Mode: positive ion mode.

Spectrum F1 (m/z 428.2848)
[87.0446,0.221] = C4H7O2+;[89.0602,1.000] = C4H9O2+;[90.0634,0.049];[131.0703,0.082] = C6H11O3+;[133.0859,0.654];[134.0893,0.051];[149.0708,0.031];[175.0964,0.062] = C8H15O4+;[177.1120,0.224] = C8H17O4+;[221.1385,0.031];[371.2272,0.060] = C16H35O9+ loss of C3H7N;[411.2587,0.034];[428.2848,0.055] = C19H42NO9+ (precursor)
Identity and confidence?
Ion C19H42NO9+, likely [M+NH4]+ of C19H38O9; structure open. (p = 0.93). Eluted at 189 s.

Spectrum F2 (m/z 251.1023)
[89.0602,0.096] = C4H9O2+ loss of C8H6N2O2;[99.0445,0.026];[103.0757,0.131] = C5H11O2+ loss of C7H4N2O2;[104.0499,0.042] = C7H6N+ loss of C5H9NO4;[132.0442,0.029];[133.0859,0.035];[147.0551,0.115] = C8H7N2O+ loss of C4H8O3;[149.0710,0.121] = C8H9N2O+ loss of C4H6O3;[150.0550,0.025];[161.1072,0.036] = C10H13N2+ loss of C2H2O4;[163.1229,0.059] = C10H15N2+ loss of C2O4;[164.1069,0.032];[175.0502,0.826] = C9H7N2O2+ loss of C3H8O2;[176.0538,0.106];[187.0865,0.062] = C11H11N2O+ loss of CH2O2 + H2O;[189.1022,0.098] = C11H13N2O+ loss of CH2O3;[193.0607,0.453] = C9H9N2O3+ loss of C3H6O;[194.0647,0.048];[207.1128,0.097] = C11H15N2O2+ loss of CO2;[215.0815,0.087] = C12H11N2O2+ loss of 2 H2O;[233.0917,0.036] = C12H13N2O3+ loss of H2O;[251.1024,1.000] = C12H15N2O4+ (precursor)
What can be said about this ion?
Ion C12H15N2O4+, likely [M+H]+ of C12H14N2O4; structure open. (p = 0.99). Eluted at 188 s.

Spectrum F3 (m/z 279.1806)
[83.0496,0.072] = C5H7O+ loss of C8H20O5;[87.0444,0.064] = C4H7O2+ loss of C9H20O4;[89.0602,0.326] = C4H9O2+ loss of C9H18O4;[101.0601,0.105] = C5H9O2+ loss of C8H18O4;[103.0757,1.000] = C5H11O2+ loss of C8H16O4;[104.0789,0.064];[107.0705,0.288] = C4H11O3+ loss of C9H16O3;[111.0443,0.428] = C6H7O2+ loss of C7H20O4;[111.0806,0.039];[117.0912,0.034];[129.0547,0.189] = C6H9O3+ loss of C7H18O3;[129.0910,0.206] = C7H13O2+ loss of C6H14O4;[147.0551,0.080];[147.1014,0.068] = C7H15O3+ loss of C6H12O3;[149.0232,0.071];[149.0709,0.041];[155.0701,0.171];[157.0859,0.521];[173.0808,0.146];[175.0502,0.145];[175.0967,0.208] = C8H15O4+ loss of C5H12O2;[193.0607,0.052];[193.0970,0.250];[201.1121,0.154] = C10H17O4+ loss of C3H10O2;[217.1069,0.402] = C10H17O5+ loss of C3H10O;[218.1104,0.031];[219.0762,0.988];[237.0867,0.379];[239.0887,0.065];[261.1316,0.039];[263.1485,0.075] = C12H23O6+ loss of CH4
Identity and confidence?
Ion formula C13H27O6+; adduct and structure open. Another ion of the same compound would help confirm this. (p = 0.92). Eluted at 188 s.

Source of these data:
Species: Homo sapiens
MS platform: Q Exactive
Study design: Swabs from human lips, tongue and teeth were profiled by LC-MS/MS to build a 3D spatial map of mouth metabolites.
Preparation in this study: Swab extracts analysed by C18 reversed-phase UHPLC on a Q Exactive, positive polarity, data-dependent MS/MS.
Method: C18 RP-UHPLC, Q Exactive, positive mode
Material: mouth swab
Dataset: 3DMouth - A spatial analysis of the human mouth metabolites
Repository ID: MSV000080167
